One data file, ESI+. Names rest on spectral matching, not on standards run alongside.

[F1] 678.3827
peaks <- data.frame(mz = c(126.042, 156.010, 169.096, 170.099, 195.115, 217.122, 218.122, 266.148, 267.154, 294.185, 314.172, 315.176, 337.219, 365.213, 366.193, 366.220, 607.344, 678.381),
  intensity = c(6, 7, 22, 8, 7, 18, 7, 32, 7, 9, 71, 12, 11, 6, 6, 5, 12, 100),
  annotation = c(NA, NA, NA, NA, "C15H15+", "C14H17O2+", NA, NA, NA, "C20H24NO+", NA, NA, NA, NA, NA, NA, "C29H47N6O8+ (loss of C3H5NO)", "C32H52N7O9+ precursor"))
Best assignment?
Ion C32H52N7O9+, likely [M+H]+ of C32H51N7O9; structure open. tR 133 s.
Structure candidates for C32H51N7O9 [M+H]+, most likely first: CC(N)C(=O)N1CCCC1C(=O)N1CCCC1C(=O)NC(C(=O)N1CCCC1C(=O)N1CCCC1C(=O)NC(C(=O)O)C(C)O)C(C)C (in silico), p=20%; none of these, p=80%

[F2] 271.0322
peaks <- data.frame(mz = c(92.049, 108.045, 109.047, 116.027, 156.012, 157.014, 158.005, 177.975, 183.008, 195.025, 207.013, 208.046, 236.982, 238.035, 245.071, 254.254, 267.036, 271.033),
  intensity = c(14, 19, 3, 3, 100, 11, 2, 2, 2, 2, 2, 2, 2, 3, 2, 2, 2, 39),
  annotation = c("C6H6N+", "C6H6NO+", NA, "C3H6N3S+", "C6H6NO2S+", NA, NA, NA, NA, NA, NA, NA, NA, NA, NA, NA, NA, "C9H11N4O2S2+ precursor"))
Which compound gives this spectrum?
[M+H]+ of C9H10N4O2S2. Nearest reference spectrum sulfamethizole, Cc1nnc(NS(=O)(=O)c2ccc(N)cc2)s1; the fit is partial, so an isomer is as likely. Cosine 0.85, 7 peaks. tR 131 s.

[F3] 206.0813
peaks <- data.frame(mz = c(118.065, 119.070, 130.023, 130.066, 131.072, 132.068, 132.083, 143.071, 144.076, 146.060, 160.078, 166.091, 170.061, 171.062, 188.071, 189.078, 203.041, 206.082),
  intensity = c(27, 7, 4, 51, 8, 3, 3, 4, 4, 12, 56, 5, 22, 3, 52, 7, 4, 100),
  annotation = c("C8H8N+ (piece *c1c[nH]c2ccccc12)", NA, NA, "C9H8N+ indolylmethyl (quinolinium)", NA, NA, NA, NA, NA, "C9H8NO+ (loss of C2H4O2)", NA, NA, "C11H8NO+ (loss of 2 H2O)", NA, "C11H10NO2+ (loss of H2O)", NA, NA, "C11H12NO3+ precursor"))
Which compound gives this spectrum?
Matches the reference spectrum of Indolelactic acid. Formula C11H11NO3, ion [M+H]+, structure [nH]1cc(CC(O)C(=O)O)c2ccccc12. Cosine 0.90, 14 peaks. tR 153 s.

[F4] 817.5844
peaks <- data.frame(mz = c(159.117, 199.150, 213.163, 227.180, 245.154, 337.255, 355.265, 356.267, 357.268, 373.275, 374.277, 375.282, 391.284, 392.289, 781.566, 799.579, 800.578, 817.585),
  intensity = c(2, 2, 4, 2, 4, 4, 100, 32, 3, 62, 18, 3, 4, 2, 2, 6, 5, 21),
  annotation = c(NA, NA, "C16H21+", NA, "C16H21O2+", "C24H33O+", "C24H35O2+", NA, NA, "C24H37O3+", NA, NA, "C24H39O4+", NA, NA, NA, NA, "C48H81O10+ precursor"))
Identity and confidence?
Ion formula C48H81O10+; adduct and structure open. tR 272 s.
Structure candidates for C24H40O5 [2M+H]+, most likely first: cholic acid, CC(CCC(=O)O)C1CCC2C3C(O)CC4CC(O)CCC4(C)C3CC(O)C12C, p=30%; none of these, p=70%

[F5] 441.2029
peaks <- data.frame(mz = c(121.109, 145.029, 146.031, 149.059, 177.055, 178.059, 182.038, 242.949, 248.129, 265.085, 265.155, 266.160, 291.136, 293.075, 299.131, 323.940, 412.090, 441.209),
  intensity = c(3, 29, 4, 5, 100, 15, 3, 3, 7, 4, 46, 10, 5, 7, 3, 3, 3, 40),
  annotation = c(NA, "C9H5O2+", NA, "C9H9O2+", "C10H9O3+", NA, NA, NA, "C14H18NO3+", NA, "C14H21N2O3+", NA, NA, NA, NA, NA, NA, NA))
What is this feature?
[M+H]+ of C24H28N2O6. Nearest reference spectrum Diferuloyl putrescine, COc1cc(C=CC(=O)NCCCCNC(=O)C=Cc2ccc(O)c(OC)c2)ccc1O; the fit is partial, so an isomer is as likely. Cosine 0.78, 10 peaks. tR 209 s.

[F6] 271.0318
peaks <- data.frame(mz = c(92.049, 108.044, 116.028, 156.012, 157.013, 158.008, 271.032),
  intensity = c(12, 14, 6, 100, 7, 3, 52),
  annotation = c("C6H6N+ (piece *c1ccc(N)cc1)", "C6H6NO+", "C3H6N3S+", "C6H6NO2S+ (piece *S(=O)(=O)c1ccc(N)cc1)", NA, NA, "C9H11N4O2S2+ precursor"))
What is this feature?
Putatively sulfamethizole (C9H10N4O2S2, [M+H]+): Cc1nnc(NS(=O)(=O)c2ccc(N)cc2)s1. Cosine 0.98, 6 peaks. tR 132 s.

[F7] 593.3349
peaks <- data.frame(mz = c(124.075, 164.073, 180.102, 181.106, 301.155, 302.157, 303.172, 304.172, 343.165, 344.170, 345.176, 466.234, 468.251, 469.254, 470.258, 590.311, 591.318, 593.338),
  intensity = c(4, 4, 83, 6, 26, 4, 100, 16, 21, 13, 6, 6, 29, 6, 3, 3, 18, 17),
  annotation = c(NA, NA, "C10H14NO2+", NA, "C17H21N2O3+", NA, "C17H23N2O3+", NA, "C19H23N2O4+", NA, NA, NA, NA, NA, NA, NA, NA, "C33H45N4O6+ precursor"))
Annotation?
Ion C33H45N4O6+, likely [M+H]+ of C33H44N4O6; structure open. tR 282 s.
Structure candidates for C33H44N4O6 [M+H]+, most likely first: Urobilinogen, CCC1=C(C)C(Cc2[nH]c(Cc3[nH]c(CC4NC(=O)C(C)=C4CC)c(C)c3CCC(=O)O)c(CCC(=O)O)c2C)NC1=O, p=47%; CCC1=C(C)C(Cc2[nH]c(Cc3[nH]c(CC4NC(=O)C(CC)=C4C)c(C)c3CCC(=O)O)c(CCC(=O)O)c2C)NC1=O, p=14%; none of these, p=39%

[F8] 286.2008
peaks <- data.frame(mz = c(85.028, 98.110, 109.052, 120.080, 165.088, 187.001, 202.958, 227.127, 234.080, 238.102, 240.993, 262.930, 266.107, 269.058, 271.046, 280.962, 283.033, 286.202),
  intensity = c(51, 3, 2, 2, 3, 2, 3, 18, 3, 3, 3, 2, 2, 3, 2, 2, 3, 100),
  annotation = c("C4H5O2+", NA, NA, "C8H10N+", NA, NA, NA, "C12H19O4+ (loss of C3H9N)", NA, NA, NA, NA, NA, NA, NA, NA, NA, "C15H28NO4+ precursor"))
Which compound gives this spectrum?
Ion formula C15H28NO4+; adduct and structure open. tR 188 s.

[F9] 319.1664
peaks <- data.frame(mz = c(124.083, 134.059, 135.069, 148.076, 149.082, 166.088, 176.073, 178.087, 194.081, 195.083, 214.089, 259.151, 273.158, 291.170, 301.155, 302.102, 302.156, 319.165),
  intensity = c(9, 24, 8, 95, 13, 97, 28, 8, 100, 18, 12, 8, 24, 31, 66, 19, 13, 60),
  annotation = c(NA, "C8H8NO+", NA, "C9H10NO+", NA, NA, NA, "C10H12NO2+", "C10H12NO3+", NA, NA, NA, "C16H21N2O2+ (loss of CH2O2)", "C16H23N2O3+ (loss of CO)", "C17H21N2O3+ (loss of H2O)", NA, NA, "C17H23N2O4+ precursor"))
Identity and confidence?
Ion C17H23N2O4+, likely [M+H]+ of C17H22N2O4; structure open. tR 199 s.

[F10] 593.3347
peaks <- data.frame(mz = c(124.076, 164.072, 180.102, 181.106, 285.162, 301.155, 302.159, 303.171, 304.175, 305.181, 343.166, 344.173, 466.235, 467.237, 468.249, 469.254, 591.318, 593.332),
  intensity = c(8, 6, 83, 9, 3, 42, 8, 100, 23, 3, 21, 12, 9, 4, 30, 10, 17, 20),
  annotation = c("C7H10NO+", NA, "C10H14NO2+", NA, NA, "C17H21N2O3+", NA, "C17H23N2O3+", NA, NA, "C19H23N2O4+", NA, NA, NA, "C26H34N3O5+", NA, NA, "C33H45N4O6+ precursor"))
Which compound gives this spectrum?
Ion C33H45N4O6+, likely [M+H]+ of C33H44N4O6; structure open. tR 281 s.
Structure candidates for C33H44N4O6 [M+H]+, most likely first: Urobilinogen, CCC1=C(C)C(Cc2[nH]c(Cc3[nH]c(CC4NC(=O)C(C)=C4CC)c(C)c3CCC(=O)O)c(CCC(=O)O)c2C)NC1=O, p=47%; CCC1=C(C)C(Cc2[nH]c(Cc3[nH]c(CC4NC(=O)C(CC)=C4C)c(C)c3CCC(=O)O)c(CCC(=O)O)c2C)NC1=O, p=14%; none of these, p=39%

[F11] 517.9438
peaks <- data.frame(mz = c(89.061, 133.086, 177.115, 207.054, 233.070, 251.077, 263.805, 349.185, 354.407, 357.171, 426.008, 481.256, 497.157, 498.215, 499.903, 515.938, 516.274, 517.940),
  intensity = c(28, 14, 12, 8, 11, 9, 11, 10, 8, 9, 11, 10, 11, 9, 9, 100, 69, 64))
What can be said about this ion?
Not annotated. tR 207 s.

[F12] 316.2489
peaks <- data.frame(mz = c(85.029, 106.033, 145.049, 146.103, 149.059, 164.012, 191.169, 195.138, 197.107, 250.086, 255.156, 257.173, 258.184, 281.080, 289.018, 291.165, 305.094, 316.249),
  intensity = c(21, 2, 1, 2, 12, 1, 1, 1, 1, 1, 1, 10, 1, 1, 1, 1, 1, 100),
  annotation = c("C4H5O2+", NA, "C6H9O4+", NA, "C9H9O2+", NA, NA, NA, NA, NA, NA, "C14H25O4+ (loss of C3H9N)", NA, NA, NA, NA, NA, "C17H34NO4+ precursor"))
What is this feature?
Ion formula C17H34NO4+; adduct and structure open. Likely class: Fatty Acyls. tR 260 s.

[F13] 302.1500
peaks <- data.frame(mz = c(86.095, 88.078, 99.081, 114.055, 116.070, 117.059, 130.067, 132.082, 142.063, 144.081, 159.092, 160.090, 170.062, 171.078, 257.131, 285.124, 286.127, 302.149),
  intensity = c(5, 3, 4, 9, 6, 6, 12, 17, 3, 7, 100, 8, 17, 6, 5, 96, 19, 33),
  annotation = c(NA, NA, NA, NA, NA, NA, NA, "C9H10N+", NA, "C10H10N+", "C10H11N2+", NA, NA, NA, NA, "C16H17N2O3+ (loss of NH3)", NA, "C16H20N3O3+ precursor"))
What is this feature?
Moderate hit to trp-pro, C(c1c[nH]c2ccccc12)C(N)C(=O)N1CCCC1C(=O)O; C16H19N3O3 as [M+H]+. The formula is firmer than the structure. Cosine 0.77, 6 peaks. tR 140 s.

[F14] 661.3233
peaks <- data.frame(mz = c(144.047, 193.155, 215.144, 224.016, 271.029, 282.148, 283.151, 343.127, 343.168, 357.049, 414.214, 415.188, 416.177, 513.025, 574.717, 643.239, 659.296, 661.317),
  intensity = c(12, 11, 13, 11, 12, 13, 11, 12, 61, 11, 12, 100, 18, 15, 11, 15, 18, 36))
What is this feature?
Unassigned. tR 231 s.

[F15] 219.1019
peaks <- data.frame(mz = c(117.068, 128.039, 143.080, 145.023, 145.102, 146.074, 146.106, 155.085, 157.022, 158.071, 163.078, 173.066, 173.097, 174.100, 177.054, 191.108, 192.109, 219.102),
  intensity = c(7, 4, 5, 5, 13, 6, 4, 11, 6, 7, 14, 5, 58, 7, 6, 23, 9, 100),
  annotation = c(NA, NA, NA, NA, "C11H13+ (loss of C2H2O3)", NA, NA, "C12H11+ (loss of CH2O2 + H2O)", NA, NA, NA, NA, "C12H13O+ (loss of CH2O2)", NA, "C10H9O3+ (loss of C3H6)", "C12H15O2+ (loss of CO)", NA, "C13H15O3+ precursor"))
Best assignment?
Ion formula C13H15O3+; adduct and structure open. tR 208 s.
Structure candidates for C13H16O4 [M+H-H2O]+, most likely first: Ibuprofen carboxy acid, CC(Cc1ccc(C(C)C(=O)O)cc1)C(=O)O, p=10%; none of these, p=90%

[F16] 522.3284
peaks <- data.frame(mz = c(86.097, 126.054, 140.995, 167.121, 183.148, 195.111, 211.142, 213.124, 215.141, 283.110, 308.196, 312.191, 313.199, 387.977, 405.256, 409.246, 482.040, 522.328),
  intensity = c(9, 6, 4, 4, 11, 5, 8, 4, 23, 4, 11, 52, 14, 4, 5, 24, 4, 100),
  annotation = c("C5H12N+", "C6H8NO2+", NA, NA, NA, NA, NA, "C10H17N2O3+", "C10H19N2O3+", NA, "C16H26N3O3+", "C15H26N3O4+", NA, NA, NA, NA, NA, "C26H44N5O6+ precursor"))
Annotation?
Ion C26H44N5O6+, likely [M+H]+ of C26H43N5O6; structure open. Likely class: Polypeptides. tR 150 s.
Structure candidates for C26H43N5O6 [M+H]+, most likely first: CCC(C)C(N)C(=O)N1CCCC1C(=O)N1CCCC1C(=O)N1CCCC1C(=O)NC(C(=O)O)C(C)C (in silico), p=8%; CC(C)CC(N)C(=O)N1CCCC1C(=O)N1CCCC1C(=O)N1CCCC1C(=O)NC(C(=O)O)C(C)C (in silico), p=8%; none of these, p=84%

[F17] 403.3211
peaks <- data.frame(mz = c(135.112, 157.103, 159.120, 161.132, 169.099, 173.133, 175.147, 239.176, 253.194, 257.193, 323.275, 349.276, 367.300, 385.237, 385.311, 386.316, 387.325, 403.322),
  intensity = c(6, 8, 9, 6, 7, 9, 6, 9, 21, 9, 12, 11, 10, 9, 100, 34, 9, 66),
  annotation = c(NA, NA, NA, "C12H17+", NA, "C13H17+", NA, NA, NA, NA, "C24H35+ (loss of C2H8O3)", "C22H37O3+ (loss of C4H6)", "C26H39O+ (loss of 2 H2O)", NA, "C26H41O2+ (loss of H2O)", NA, NA, "C26H43O3+ precursor"))
What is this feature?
Ion formula C26H43O3+; adduct and structure open. tR 268 s.

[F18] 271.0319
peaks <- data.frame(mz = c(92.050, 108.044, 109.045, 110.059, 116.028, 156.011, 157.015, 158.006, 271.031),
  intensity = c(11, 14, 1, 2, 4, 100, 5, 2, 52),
  annotation = c("C6H6N+ (piece *c1ccc(N)cc1)", "C6H6NO+", NA, NA, "C3H6N3S+", "C6H6NO2S+ (piece *S(=O)(=O)c1ccc(N)cc1)", NA, NA, "C9H11N4O2S2+ precursor"))
What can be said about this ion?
C9H10N4O2S2, seen as [M+H]+. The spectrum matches sulfamethizole, Cc1nnc(NS(=O)(=O)c2ccc(N)cc2)s1 (MSI level 2). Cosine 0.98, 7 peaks. tR 132 s.

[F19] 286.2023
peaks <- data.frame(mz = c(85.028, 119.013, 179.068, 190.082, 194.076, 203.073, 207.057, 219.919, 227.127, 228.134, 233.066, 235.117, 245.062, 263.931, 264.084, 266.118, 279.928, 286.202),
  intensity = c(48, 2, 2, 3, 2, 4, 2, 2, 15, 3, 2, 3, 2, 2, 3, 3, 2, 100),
  annotation = c("C4H5O2+", NA, NA, NA, NA, NA, NA, NA, "C12H19O4+ (loss of C3H9N)", NA, NA, NA, NA, NA, NA, NA, NA, "C15H28NO4+ precursor"))
Which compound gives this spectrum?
Ion formula C15H28NO4+; adduct and structure open. Likely class: Fatty Acyls. tR 189 s.

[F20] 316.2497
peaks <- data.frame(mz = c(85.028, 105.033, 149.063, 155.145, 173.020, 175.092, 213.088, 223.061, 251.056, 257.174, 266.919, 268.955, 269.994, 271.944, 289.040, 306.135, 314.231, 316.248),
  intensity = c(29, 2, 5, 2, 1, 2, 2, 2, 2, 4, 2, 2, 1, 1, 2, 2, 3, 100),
  annotation = c("C4H5O2+", "C7H5O+", NA, NA, NA, NA, NA, NA, NA, "C14H25O4+ (loss of C3H9N)", NA, NA, NA, NA, NA, NA, NA, "C17H34NO4+ precursor"))
What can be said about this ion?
Ion formula C17H34NO4+; adduct and structure open. tR 259 s.

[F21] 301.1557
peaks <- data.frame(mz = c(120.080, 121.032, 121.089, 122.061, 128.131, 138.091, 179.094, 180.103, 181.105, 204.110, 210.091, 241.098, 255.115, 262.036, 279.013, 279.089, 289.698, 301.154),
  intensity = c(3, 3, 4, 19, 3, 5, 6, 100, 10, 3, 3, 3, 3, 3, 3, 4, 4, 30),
  annotation = c(NA, NA, NA, "C7H8NO+", NA, "C8H12NO+", NA, "C10H14NO2+", NA, NA, NA, NA, NA, NA, NA, NA, NA, "C17H21N2O3+ precursor"))
What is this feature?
Ion formula C17H21N2O3+; adduct and structure open. tR 194 s.

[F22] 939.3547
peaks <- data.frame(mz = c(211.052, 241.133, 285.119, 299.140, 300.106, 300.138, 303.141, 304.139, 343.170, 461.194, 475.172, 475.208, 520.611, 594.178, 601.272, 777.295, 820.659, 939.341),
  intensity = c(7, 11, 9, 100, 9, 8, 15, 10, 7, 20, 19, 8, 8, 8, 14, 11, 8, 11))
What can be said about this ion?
Unknown. tR 225 s.

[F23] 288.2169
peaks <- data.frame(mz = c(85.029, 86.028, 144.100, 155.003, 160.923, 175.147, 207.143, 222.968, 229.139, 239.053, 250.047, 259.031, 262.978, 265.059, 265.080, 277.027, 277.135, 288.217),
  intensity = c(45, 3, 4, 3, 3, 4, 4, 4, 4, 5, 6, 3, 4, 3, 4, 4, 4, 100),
  annotation = c("C4H5O2+", NA, NA, NA, NA, "C13H19+", NA, NA, NA, NA, NA, NA, NA, NA, NA, NA, NA, "C15H30NO4+ precursor"))
Identity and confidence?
Ion formula C15H30NO4+; adduct and structure open. tR 215 s.

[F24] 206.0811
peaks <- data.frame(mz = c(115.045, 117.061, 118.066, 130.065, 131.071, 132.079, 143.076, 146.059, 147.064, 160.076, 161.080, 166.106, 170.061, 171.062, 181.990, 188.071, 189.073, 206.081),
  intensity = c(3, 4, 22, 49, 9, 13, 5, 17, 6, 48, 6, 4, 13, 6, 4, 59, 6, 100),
  annotation = c(NA, NA, "C8H8N+ (piece *c1c[nH]c2ccccc12)", "C9H8N+ indolylmethyl (quinolinium)", NA, NA, NA, NA, NA, "C10H10NO+ (loss of CH2O2)", NA, NA, "C11H8NO+ (loss of 2 H2O)", NA, NA, "C11H10NO2+ (loss of H2O)", NA, "C11H12NO3+ precursor"))
What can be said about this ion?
Putatively Indolelactic acid (C11H11NO3, [M+H]+): c1cccc2c(CC(O)C(=O)O)c[nH]c12. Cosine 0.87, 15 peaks. tR 154 s.

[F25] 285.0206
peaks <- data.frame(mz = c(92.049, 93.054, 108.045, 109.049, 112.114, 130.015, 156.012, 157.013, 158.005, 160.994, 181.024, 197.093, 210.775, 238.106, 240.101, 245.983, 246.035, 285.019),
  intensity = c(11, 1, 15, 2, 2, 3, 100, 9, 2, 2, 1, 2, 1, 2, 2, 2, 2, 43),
  annotation = c("C6H6N+", NA, "C6H6NO+", NA, NA, "C4H5ClN3+", "C6H6NO2S+", NA, NA, NA, NA, NA, NA, NA, NA, NA, NA, "C10H10ClN4O2S+ precursor"))
What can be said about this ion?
Level 2: Sulfachloropyridazine | C10H9ClN4O2S | [M+H]+ | Nc1ccc(S(=O)(=O)Nc2ccc(Cl)nn2)cc1 The spectrum does not separate it from Sulfaclozine (Nc1ccc(S(=O)(=O)Nc2cncc(Cl)n2)cc1). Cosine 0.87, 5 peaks. tR 151 s.

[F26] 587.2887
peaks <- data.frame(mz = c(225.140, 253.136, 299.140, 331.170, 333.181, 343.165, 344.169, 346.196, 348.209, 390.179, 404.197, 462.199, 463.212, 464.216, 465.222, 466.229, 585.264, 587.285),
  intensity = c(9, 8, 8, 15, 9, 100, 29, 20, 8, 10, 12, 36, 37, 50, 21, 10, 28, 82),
  annotation = c("C15H17N2+", NA, "C17H19N2O3+", "C23H23O2+", "C18H25N2O4+", "C19H23N2O4+", NA, "C15H28N3O6+", "C22H26N3O+", NA, "C24H26N3O3+", NA, "C28H31O6+", "C26H30N3O5+", NA, NA, NA, "C33H39N4O6+ precursor"))
What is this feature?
Ion C33H39N4O6+, likely [M+H]+ of C33H38N4O6; structure open. tR 245 s.
Structure candidates for C33H38N4O6 [M+H]+, most likely first: C=CC1=C(C)C(Cc2[nH]c(C=c3[nH]c(=CC4=NC(=O)C(C)C4=CC)c(C)c3CCC(=O)O)c(CCC(=O)O)c2C)NC1=O, p=30%; none of these, p=70%

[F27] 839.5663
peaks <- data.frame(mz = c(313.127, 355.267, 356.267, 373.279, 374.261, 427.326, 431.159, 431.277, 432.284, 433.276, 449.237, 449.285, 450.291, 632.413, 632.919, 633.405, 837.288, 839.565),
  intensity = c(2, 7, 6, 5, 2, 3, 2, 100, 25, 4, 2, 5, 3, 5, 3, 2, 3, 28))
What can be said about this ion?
Ion formula C48H80NaO10+; adduct and structure open. tR 273 s.

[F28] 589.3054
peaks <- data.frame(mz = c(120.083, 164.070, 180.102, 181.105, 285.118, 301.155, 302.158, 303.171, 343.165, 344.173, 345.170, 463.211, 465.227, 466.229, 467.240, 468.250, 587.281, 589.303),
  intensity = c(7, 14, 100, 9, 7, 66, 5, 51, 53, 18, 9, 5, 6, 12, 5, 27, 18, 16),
  annotation = c(NA, "C9H10NO2+", "C10H14NO2+", NA, "C11H17N4O5+", "C17H21N2O3+", NA, "C17H23N2O3+", "C19H23N2O4+", NA, NA, "C28H31O6+", "C28H33O6+", NA, "C28H35O6+", NA, NA, "C33H41N4O6+ precursor"))
Which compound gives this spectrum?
Ion C33H41N4O6+, likely [M+H]+ of C33H40N4O6; structure open. tR 283 s.
Structure candidates for C33H40N4O6 [M+H]+, most likely first: C=CC1=C(C)C(Cc2[nH]c(Cc3[nH]c(CC4NC(=O)C(C)=C4C=C)c(C)c3CCC(=O)O)c(CCC(=O)O)c2C)NC1=O, p=40%; C=CC1=C(C)C(Cc2[nH]c(Cc3[nH]c(CC4NC(=O)C(C=C)=C4C)c(C)c3CCC(=O)O)c(CCC(=O)O)c2C)NC1=O (in silico), p=3%; none of these, p=57%

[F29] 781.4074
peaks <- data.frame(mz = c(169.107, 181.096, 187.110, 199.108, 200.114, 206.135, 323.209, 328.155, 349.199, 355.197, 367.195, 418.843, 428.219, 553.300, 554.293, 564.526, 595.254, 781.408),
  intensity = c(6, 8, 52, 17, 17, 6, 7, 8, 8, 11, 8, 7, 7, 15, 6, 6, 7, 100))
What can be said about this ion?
Not annotated. tR 119 s.

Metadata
Organism: Homo sapiens
Instrument: impact
Material: feces
Extract: ethanol-water (9:1)
Method: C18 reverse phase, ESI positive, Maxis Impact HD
Clinical group: healthy
Time: day 12
Data set: Malawi Legume Study
Repository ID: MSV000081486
